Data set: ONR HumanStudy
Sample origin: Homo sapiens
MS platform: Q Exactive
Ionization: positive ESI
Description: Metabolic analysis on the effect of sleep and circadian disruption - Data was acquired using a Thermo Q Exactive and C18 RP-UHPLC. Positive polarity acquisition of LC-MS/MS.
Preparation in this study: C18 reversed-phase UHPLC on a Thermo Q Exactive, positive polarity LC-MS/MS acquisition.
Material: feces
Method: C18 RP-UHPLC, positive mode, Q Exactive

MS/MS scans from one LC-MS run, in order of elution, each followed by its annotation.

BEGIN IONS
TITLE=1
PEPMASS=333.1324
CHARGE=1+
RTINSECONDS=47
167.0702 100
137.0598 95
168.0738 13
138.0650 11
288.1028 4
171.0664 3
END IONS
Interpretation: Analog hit: Epiafzelechin Trimethyl Ether | COc1ccc(C2Oc3cc(OC)cc(OC)c3CC2O)cc1 | [M+H]+ | delta +15.9949 | +O. (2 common, 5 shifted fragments) So [M+H]+ of C18H20O6. Reads as an extra oxygen (hydroxylated or oxidized form). The formula is firmer than the structure.
Peaks:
137.0598 C8H9O2+
167.0702 C9H11O3+
171.0664 C8H11O4+

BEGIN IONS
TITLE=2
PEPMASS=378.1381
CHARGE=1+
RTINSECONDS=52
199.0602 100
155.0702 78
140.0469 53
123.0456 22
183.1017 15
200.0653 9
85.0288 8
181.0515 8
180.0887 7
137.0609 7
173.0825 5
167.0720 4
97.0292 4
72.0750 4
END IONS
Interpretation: Glucosyringic acid, COc1cc(C(=O)O)cc(OC)c1OC1OC(CO)C(O)C(O)C1O or a close isomer (C15H20O10, [M+NH4]+). Likely class: Tannins.
Chance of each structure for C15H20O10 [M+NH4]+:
40% Glucosyringic acid, COc1cc(C(=O)O)cc(OC)c1OC1OC(CO)C(O)C(O)C1O
12% Benzoic acid + 1O, 2MeO, O-Hex, COc1cc(C(=O)OC2OC(CO)C(O)C(O)C2O)cc(OC)c1O
48% none of these
Peaks:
85.0288 C4H5O2+
97.0292 C5H5O2+
123.0456 C7H7O2+
137.0609 C8H9O2+
155.0702 C8H11O3+
183.1017 C10H15O3+
199.0602 C9H11O5+

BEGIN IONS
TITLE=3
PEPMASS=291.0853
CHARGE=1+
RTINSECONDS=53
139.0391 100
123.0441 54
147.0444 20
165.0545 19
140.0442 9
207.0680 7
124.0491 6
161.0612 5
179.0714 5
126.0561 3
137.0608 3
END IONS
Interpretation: C15H14O6, seen as [M+H]+. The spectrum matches epicatechin, Oc1cc(O)c2c(c1)OC(c1ccc(O)c(O)c1)C(O)C2 (MSI level 2). Ambiguous: 3`,4,4`,5,7-Pentahydroxyflavan (Oc1cc(O)c2c(c1)OC(c1ccc(O)c(O)c1)CC2O) fits too. (Phenylpropanoids and polyketides > Flavonoids).
Peaks:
123.0441 C7H7O2+
139.0391 C7H7O3+
147.0444 C9H7O2+
161.0612 C10H9O2+
165.0545 C9H9O3+
179.0714 C10H11O3+

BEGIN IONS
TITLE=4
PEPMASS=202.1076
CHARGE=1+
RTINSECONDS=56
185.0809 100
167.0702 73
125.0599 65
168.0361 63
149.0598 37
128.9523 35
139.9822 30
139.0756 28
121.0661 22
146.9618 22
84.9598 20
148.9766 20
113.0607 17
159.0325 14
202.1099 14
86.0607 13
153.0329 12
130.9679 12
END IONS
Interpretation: C9H16NO4+; most likely C9H12O4 as [M+NH4]+. No structure assigned.
Peaks:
113.0607 C6H9O2+
121.0661 C8H9O+
125.0599 C7H9O2+
139.0756 C8H11O2+
149.0598 C9H9O2+
167.0702 C9H11O3+
185.0809 C9H13O4+

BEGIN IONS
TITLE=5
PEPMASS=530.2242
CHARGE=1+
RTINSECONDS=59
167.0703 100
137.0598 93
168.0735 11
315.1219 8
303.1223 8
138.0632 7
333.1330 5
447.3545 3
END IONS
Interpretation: C24H36NO12+; most likely C24H32O12 as [M+NH4]+. No structure assigned.
Peaks:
137.0598 C8H9O2+
167.0703 C9H11O3+
303.1223 C17H19O5+
333.1330 C18H21O6+
